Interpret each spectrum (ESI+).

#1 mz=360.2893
++++ 50-100%:
360.2903 [C23H38NO2+ precursor]
+++ 20-50%:
163.0753 [C10H11O2+]
++ 5-20%:
343.2666 / 343.1551 / 311.2330 / 301.1400 / 159.1152 / 147.1163 [C11H15+] / 145.1011 [C11H13+] / 133.1008 [C10H13+] / 131.0845 [C10H11+] / 119.0857 [C9H11+] / 105.0339 [C7H5O+]
+ 0-5%:
161.1315 [C12H17+]
Interpretation: Composition C23H38NO2+; not identified further. Observed at 3.7 min.

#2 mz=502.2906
++++ 50-100%:
502.2908 [C23H46NNaO7P+ precursor]
+++ 20-50%:
459.2471 [C21H41NaO7P+]
++ 5-20%:
485.2869 / 441.2349 [C21H39NaO6P+] / 339.2870 [C19H40NaO3+]
+ 0-5%:
500.7086 / 484.2841 / 443.2654 / 443.2375 / 379.2882 / 361.2881 / 133.0995
Interpretation: [M+Na]+ of C23H46NO7P. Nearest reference: LPE 18:1; the fit is partial. (lysophosphatidylethanolamine). Observed at 2.0 min.

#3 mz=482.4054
++++ 50-100%:
482.4046 [C25H56NO7+ precursor] / 283.1757 [C12H27O7+]
+++ 20-50%:
465.3790 [C25H53O7+]
++ 5-20%:
177.1118 / 133.0858 / 89.0604
+ 0-5%:
465.1298 / 357.0693 / 283.0491 / 239.1501 / 225.0627 / 223.0638 / 195.1221
Interpretation: C25H56NO7+; most likely C25H52O7 as [M+NH4]+. No structure assigned. Likely class: Organooxygen compounds. Observed at 2.1 min.
Candidates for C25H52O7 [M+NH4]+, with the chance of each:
0.22 CCCCCCCCCCCCCOCCOCCOCCOCCOCCOCCO
0.10 CCCCCCCCCCCC(C)OCCOCCOCCOCCOCCOCCO (in silico)
0.68 something else

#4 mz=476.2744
++++ 50-100%:
476.2750 [C21H44NNaO7P+ precursor] / 433.2311 [C19H39NaO7P+]
++ 5-20%:
415.2229 [C19H37NaO6P+] / 313.2728 [C19H37O3+]
+ 0-5%:
459.2792 / 353.2694 / 195.0054
Interpretation: C21H44NO7P, seen as [M+Na]+: LPE 16:0. Compound class: lysophosphatidylethanolamine. Observed at 1.8 min.

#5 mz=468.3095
++++ 50-100%:
468.3089 [C22H47NO7P+ precursor] / 327.2899 [C20H39O3+]
++ 5-20%:
450.2999 [C22H45NO6P+] / 407.2561 [C20H40O6P+] / 296.2952 [C19H38NO+]
+ 0-5%:
451.3492 / 415.2985 / 283.1725 / 216.0634 / 59.0636
Interpretation: Fragments are those of a lysophosphatidylethanolamine. Mass fits LPE 17:0, C22H46NO7P, as [M+H]+. Observed at 2.1 min.

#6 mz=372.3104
++++ 50-100%:
355.2847 [C21H39O4+] / 337.2747 [C21H37O3+] / 263.2380 [C18H31O+] / 245.2270 [C18H29+]
++ 5-20%:
283.2648 [C18H35O2+] / 175.1490 [C13H19+] / 163.1495 / 161.1326 [C12H17+] / 135.1174 [C10H15+] / 133.1015 [C10H13+] / 123.1173 [C9H15+] / 109.1013 [C8H13+] / 95.0859 [C7H11+] / 81.0709 [C6H9+]
Interpretation: Composition C21H42NO4+; not identified further. Observed at 2.2 min.

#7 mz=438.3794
++++ 50-100%:
438.3799 [C23H52NO6+ precursor] / 239.1490 [C10H23O6+]
+++ 20-50%:
421.3537 [C23H49O6+] / 133.0861
++ 5-20%:
266.2831 / 177.1112 / 89.0607
+ 0-5%:
420.2878 / 284.2938 / 195.1227 / 151.0952
Interpretation: C23H52NO6+; most likely C23H48O6 as [M+NH4]+. No structure assigned. Observed at 2.1 min.
Candidates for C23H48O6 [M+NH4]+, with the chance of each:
0.20 2-[2-[2-[2-(2-tridecoxyethoxy)ethoxy]ethoxy]ethoxy]ethanol, CCCCCCCCCCCCCOCCOCCOCCOCCOCCO
0.08 CCCCCCCCCCCC(C)OCCOCCOCCOCCOCCO (in silico)
0.03 CC(C)CC(C)CCCC(C)CCOCCOCCOCCOCCOCCO
0.69 something else

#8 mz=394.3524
++++ 50-100%:
394.3528 [C21H48NO5+ precursor] / 377.3272 [C21H45O5+] / 195.1229 [C8H19O5+]
++ 5-20%:
177.1137 / 133.0861 / 89.0599
+ 0-5%:
151.0953 / 107.0709
Interpretation: C21H48NO5+; most likely C21H44O5 as [M+NH4]+. No structure assigned. Observed at 2.1 min.
Candidates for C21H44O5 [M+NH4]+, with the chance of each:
0.26 2-[2-[2-(2-tridecoxyethoxy)ethoxy]ethoxy]ethanol, CCCCCCCCCCCCCOCCOCCOCCOCCO
0.03 2-[2-[2-[2-(11-methyldodecoxy)ethoxy]ethoxy]ethoxy]ethanol, CC(C)CCCCCCCCCCOCCOCCOCCOCCO
0.71 something else

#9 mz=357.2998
++++ 50-100%:
357.3001 [C21H41O4+ precursor] / 339.2909 [C21H39O3+] / 265.2516 [C18H33O+]
+++ 20-50%:
247.2406 [C18H31+]
++ 5-20%:
340.3486 / 283.2634 [C18H35O2+] / 149.1304 / 135.1174 [C10H15+] / 121.1009 [C9H13+] / 95.0857 [C7H11+] / 83.0848 [C6H11+]
+ 0-5%:
123.1172 [C9H15+] / 97.1021 [C7H13+] / 81.0729
Interpretation: Composition C21H41O4+; not identified further. Likely class: Glycerolipids. Observed at 2.8 min.

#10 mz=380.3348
++++ 50-100%:
363.3107 [C20H43O5+] / 195.1227 [C8H19O5+]
+++ 20-50%:
380.3362 [C20H46NO5+ precursor] / 102.1283
++ 5-20%:
177.1118 / 133.0858 / 89.0608
+ 0-5%:
251.0469 / 151.0955
Interpretation: Composition C20H46NO5+; not identified further. Likely class: Organooxygen compounds. Observed at 1.8 min.

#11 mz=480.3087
++++ 50-100%:
480.3082 [C23H47NO7P+ precursor] / 339.2895 [C21H39O3+]
+++ 20-50%:
462.2983 [C23H45NO6P+]
++ 5-20%:
419.2542 [C21H40O6P+] / 308.2930 [C20H38NO+]
+ 0-5%:
265.2525
Interpretation: [M+H]+ of LPE 18:1, C23H46NO7P (rule-based lipid annotation). Observed at 1.8 min.

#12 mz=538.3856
++++ 50-100%:
538.3866 [C27H57NO7P+ precursor]
++ 5-20%:
521.3257 / 520.3793 [C27H55NO6P+] / 184.0732 [C5H15NO4P+]
+ 0-5%:
536.6805 / 387.2435 / 258.1100 / 119.0853 [C9H11+] / 104.1076 [C5H14NO+] / 86.0963
Interpretation: LPC 19:0, C27H56NO7P, [M+H]+; lysophosphatidylcholine by its class-specific fragments. Observed at 2.7 min.

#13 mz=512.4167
++++ 50-100%:
512.4169 [C26H58NO8+ precursor]
+++ 20-50%:
327.2020 [C14H31O8+]
++ 5-20%:
495.3912 [C26H55O8+] / 177.1112 [C8H17O4+] / 133.0863 [C6H13O3+] / 89.0611
+ 0-5%:
283.1761 / 239.1473 / 221.1378 [C10H21O5+]
Interpretation: C26H58NO8+; most likely C26H54O8 as [M+NH4]+. No structure assigned. Likely class: Organooxygen compounds. Observed at 1.6 min.
Candidates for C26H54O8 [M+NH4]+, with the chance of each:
0.18 Dodecylheptaglycol, CCCCCCCCCCCCOCCOCCOCCOCCOCCOCCOCCO
0.07 CCCCCCCCCCC(C)OCCOCCOCCOCCOCCOCCOCCO (in silico)
0.06 CCCCCCCC(CCCC)OCCOCCOCCOCCOCCOCCOCCO
0.69 something else

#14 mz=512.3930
++++ 50-100%:
512.3953 [C29H54NO6+ precursor] / 495.3691 [C29H51O6+] / 421.3667 [C27H49O3+]
+++ 20-50%:
477.3562 [C29H49O5+] / 467.3739 [C28H51O5+] / 449.3620 [C28H49O4+] / 379.3570 [C25H47O2+]
++ 5-20%:
431.3529 [C28H47O3+] / 407.3549 / 389.3450 / 381.3352 [C24H45O3+] / 363.3239 [C24H43O2+] / 335.3307 [C23H43O+] / 323.3302 [C22H43O+]
Interpretation: C29H54NO6+; most likely C29H50O6 as [M+NH4]+. No structure assigned. Observed at 3.8 min.

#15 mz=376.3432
++++ 50-100%:
359.3140 [C21H43O4+] / 341.3036 [C21H41O3+]
+++ 20-50%:
267.2671 [C18H35O+]
++ 5-20%:
376.3418 [C21H46NO4+ precursor] / 285.2782 [C18H37O2+]
+ 0-5%:
256.9662 / 249.2552 / 95.0842
Interpretation: C21H46NO4+; most likely C21H42O4 as [M+NH4]+. No structure assigned. Likely class: Glycerolipids. Observed at 3.7 min.

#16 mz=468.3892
++++ 50-100%:
468.3904 [C24H54NO7+ precursor] / 283.1757 [C12H27O7+]
+++ 20-50%:
451.3633 [C24H51O7+]
++ 5-20%:
177.1121 / 133.0858 / 89.0611
+ 0-5%:
239.1468 / 195.1245
Interpretation: C24H54NO7+; most likely C24H50O7 as [M+NH4]+. No structure assigned. Likely class: Organooxygen compounds. Observed at 1.6 min.
Candidates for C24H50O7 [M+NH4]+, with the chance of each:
0.45 Hexaethylene glycol monododecyl ether, CCCCCCCCCCCCOCCOCCOCCOCCOCCOCCO
0.04 CCCCCCCCCCC(C)OCCOCCOCCOCCOCCOCCO (in silico)
0.03 CCCCCCCC(CCCC)OCCOCCOCCOCCOCCOCCO
0.48 something else

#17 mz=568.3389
++++ 50-100%:
568.3387 [C30H51NO7P+ precursor] / 184.0731 [C5H15NO4P+]
++ 5-20%:
550.3295 [C30H49NO6P+] / 125.0001 [C2H6O4P+]
+ 0-5%:
566.5351 / 86.0973 [C5H12N+]
Interpretation: LPC 22:6, C30H50NO7P, [M+H]+ (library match). Double-bond position and branching are not determined. Observed at 1.2 min.

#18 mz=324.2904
++++ 50-100%:
324.2882 [C20H38NO2+ precursor]
++ 5-20%:
289.2533 [C20H33O+] / 191.1805 [C14H23+]
+ 0-5%:
307.2667 / 307.2483 / 306.2427 / 289.2165 / 289.1691 / 282.1813 / 223.1077 / 203.9914 / 149.0289 / 135.1129 / 95.0877
Interpretation: Composition C20H38NO2+; not identified further. Observed at 2.3 min.

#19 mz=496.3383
++++ 50-100%:
496.3425 [C24H51NO7P+ precursor]
+++ 20-50%:
355.3199 [C22H43O3+]
++ 5-20%:
478.3268 [C24H49NO6P+] / 184.0736 [C5H15NO4P+]
+ 0-5%:
494.7676 / 479.4641 / 479.4013 / 435.2787 / 324.3378 / 324.3210 / 283.1793 / 216.0654 / 133.0805 / 104.1078 [C5H14NO+]
Interpretation: Composition C24H51NO7P+; not identified further. Observed at 3.0 min.

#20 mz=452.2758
++++ 50-100%:
452.2802 [C21H43NO7P+ precursor] / 311.2583 [C19H35O3+]
++ 5-20%:
435.3463 / 434.2655 [C21H41NO6P+] / 399.3315
+ 0-5%:
435.3835 / 434.3283 / 391.2251 [C19H36O6P+] / 280.2639 [C18H34NO+] / 237.2237 / 219.2162 / 216.0659 / 135.1161 / 133.1041
Interpretation: Level 3: LPE 16:1 | C21H42NO7P | [M+H]+. The chain is known only by its carbons and double bonds. Observed at 1.2 min.

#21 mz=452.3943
++++ 50-100%:
452.3959 [C24H54NO6+ precursor] / 435.3692 [C24H51O6+] / 239.1494 [C10H23O6+]
+++ 20-50%:
133.0857
++ 5-20%:
177.1125 / 89.0604
+ 0-5%:
195.1233 / 151.0958
Interpretation: C24H54NO6+; most likely C24H50O6 as [M+NH4]+. No structure assigned. Likely class: Organooxygen compounds. Observed at 2.6 min.
Candidates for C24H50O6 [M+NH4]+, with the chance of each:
0.43 CCCCCCCCCCCCCCOCCOCCOCCOCCOCCO
0.05 CCCCCCCCCCCCC(C)OCCOCCOCCOCCOCCO (in silico)
0.52 something else

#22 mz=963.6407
++++ 50-100%:
963.6425 [C46H97N2O14P2+ precursor] / 482.3253
++ 5-20%:
464.3149 / 341.3056 [C21H41O3+]
+ 0-5%:
421.2721
Interpretation: Composition C46H97N2O14P2+; not identified further. Observed at 2.5 min.

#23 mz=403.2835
++++ 50-100%:
403.2820 [C25H39O4+ precursor]
++ 5-20%:
385.2716 [C25H37O3+] / 343.1961 / 329.2496 [C22H33O2+] / 311.2372 [C22H31O+] / 293.2249 [C22H29+]
+ 0-5%:
269.2245 / 241.1602 [C17H21O+] / 227.1350 / 215.1774 / 203.1740 / 183.1127 / 173.1336 [C13H17+] / 131.0822
Interpretation: Composition C25H39O4+; not identified further. Observed at 2.1 min.

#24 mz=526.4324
++++ 50-100%:
526.4313 [C27H60NO8+ precursor]
+++ 20-50%:
327.2015 [C14H31O8+]
++ 5-20%:
509.4016 [C27H57O8+] / 177.1113 / 133.0856 / 89.0595
+ 0-5%:
509.1846 / 453.1184 / 283.1762 [C12H27O7+] / 239.1499 / 221.1371
Interpretation: C27H60NO8+; most likely C27H56O8 as [M+NH4]+. No structure assigned. Likely class: Organooxygen compounds. Observed at 2.0 min.

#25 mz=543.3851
++++ 50-100%:
413.3176
+++ 20-50%:
543.3821 [C29H55N2O5S+ precursor] / 525.3743 [C29H53N2O4S+]
++ 5-20%:
336.2905 [C21H38NO2+]
+ 0-5%:
439.2002 / 294.2794 [C19H36NO+] / 149.0732
Interpretation: C29H55N2O5S+; most likely C29H54N2O5S as [M+H]+. No structure assigned. Likely class: Fatty Acyls. Observed at 3.3 min.
Candidates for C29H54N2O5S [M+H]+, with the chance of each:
0.17 CCCCCCCCC=CCCCCCCCC(=O)SCCNC(=O)CCNC(=O)C(O)C(C)(C)CO (in silico)
0.83 something else

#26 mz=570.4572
++++ 50-100%:
570.4576 [C29H64NO9+ precursor]
+++ 20-50%:
371.2281 [C16H35O9+]
++ 5-20%:
553.4308 [C29H61O9+] / 512.3618 / 511.2787 / 177.1112 [C8H17O4+] / 133.0859 [C6H13O3+]
+ 0-5%:
365.3083 / 327.2033 [C14H31O8+] / 283.1762 / 265.1667 / 221.1372 / 146.9820 / 89.0605 [C4H9O2+]
Interpretation: C29H64NO9+; most likely C29H60O9 as [M+NH4]+. No structure assigned. Observed at 1.9 min.
Candidates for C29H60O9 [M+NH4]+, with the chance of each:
0.23 CCCCCCCCCCCC(C)OCCOCCOCCOCCOCCOCCOCCOCCO
0.06 CCCCCCCCCCCCCOCCOCCOCCOCCOCCOCCOCCOCCO
0.03 CCCCCCC(CCCCCC)OCCOCCOCCOCCOCCOCCOCCOCCO (in silico)
0.68 something else

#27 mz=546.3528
++++ 50-100%:
546.3545 [C26H54NNaO7P+ precursor] / 487.2816 [C23H45NaO7P+]
++ 5-20%:
341.3071 / 104.1078 [C5H14NO+]
+ 0-5%:
544.6165 / 443.2548 [C21H41NaO6P+] / 146.9821 [C2H5NaO4P+]
Interpretation: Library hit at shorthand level: LPC 18:0 | C26H54NO7P | [M+Na]+. Observed at 2.3 min.

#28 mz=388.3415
++++ 50-100%:
371.3139 [C22H43O4+]
+++ 20-50%:
129.0536 [C6H9O3+]
++ 5-20%:
388.3419 [C22H46NO4+ precursor] / 259.1900 [C14H27O4+] / 241.1773 / 147.0645 [C6H11O4+] / 111.0441 [C6H7O2+] / 101.0602 [C5H9O2+]
+ 0-5%:
371.2269 / 71.0868
Interpretation: Composition C22H46NO4+; not identified further. Likely class: Fatty Acyls. Observed at 3.6 min.

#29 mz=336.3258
++++ 50-100%:
336.3256 [C22H42NO+ precursor]
+++ 20-50%:
319.2976 [C22H39O+]
++ 5-20%:
301.2880 [C22H37+]
+ 0-5%:
287.2349 / 254.2484 [C16H32NO+] / 135.1160 [C10H15+] / 133.0998 / 123.1142 / 121.1014 [C9H13+] / 109.1018 [C8H13+] / 95.0867 / 81.0714 / 69.0715 / 59.0619
Interpretation: Composition C22H42NO+; not identified further. Observed at 3.9 min.

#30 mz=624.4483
++++ 50-100%:
624.4476 [C35H62NO8+ precursor] / 431.3889 [C29H51O2+]
+++ 20-50%:
165.0906 [C10H13O2+]
++ 5-20%:
607.4219 [C35H59O8+]
Interpretation: C35H62NO8+; most likely C35H58O8 as [M+NH4]+. No structure assigned. Likely class: Prenol lipids. Observed at 3.1 min.
Candidates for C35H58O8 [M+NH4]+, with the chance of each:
0.23 Cc1c(C)c2c(c(C)c1OC1OC(C(=O)O)C(O)C(O)C1O)CCC(C)(CCCC(C)CCCC(C)CCCC(C)C)O2 (in silico)
0.77 something else

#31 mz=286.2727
++++ 50-100%:
268.2623 [C17H34NO+]
+++ 20-50%:
286.2729 [C17H36NO2+ precursor]
++ 5-20%:
269.2487 [C17H33O2+] / 269.2128 / 251.2017 / 250.2553 / 238.2590
+ 0-5%:
269.1436 / 268.1762 / 238.2447 / 233.2306 / 215.1722 / 81.0725 / 71.0858
Interpretation: C17H36NO2+; most likely C17H35NO2 as [M+H]+. No structure assigned. Observed at 1.5 min.

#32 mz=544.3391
++++ 50-100%:
544.3382 [C28H51NO7P+ precursor] / 184.0727 [C5H15NO4P+]
+++ 20-50%:
526.3286 [C28H49NO6P+]
++ 5-20%:
124.9998 [C2H6O4P+]
+ 0-5%:
542.6069 / 86.0978
Interpretation: Composition C28H51NO7P+; not identified further. Observed at 1.2 min.

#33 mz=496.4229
++++ 50-100%:
496.4222 [C26H58NO7+ precursor] / 283.1770 [C12H27O7+]
++ 5-20%:
479.3952 [C26H55O7+] / 184.0732 / 177.1124 / 133.0854 / 89.0606
+ 0-5%:
478.3327 / 239.1478 / 195.1256 / 104.1071
Interpretation: C26H58NO7+; most likely C26H54O7 as [M+NH4]+. No structure assigned. Likely class: Organooxygen compounds. Observed at 2.4 min.
Candidates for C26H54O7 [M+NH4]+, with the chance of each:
0.48 3,6,9,12,15,18-Hexaoxadotriacontan-1-ol, CCCCCCCCCCCCCCOCCOCCOCCOCCOCCOCCO
0.05 CCCCCCCCCCCCC(C)OCCOCCOCCOCCOCCOCCO (in silico)
0.47 something else

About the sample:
Source: Mus musculus
Genotype: knockout
Material: liver
Medium: high fat diet for 10 weeks
Method: QTOF positive mode
Data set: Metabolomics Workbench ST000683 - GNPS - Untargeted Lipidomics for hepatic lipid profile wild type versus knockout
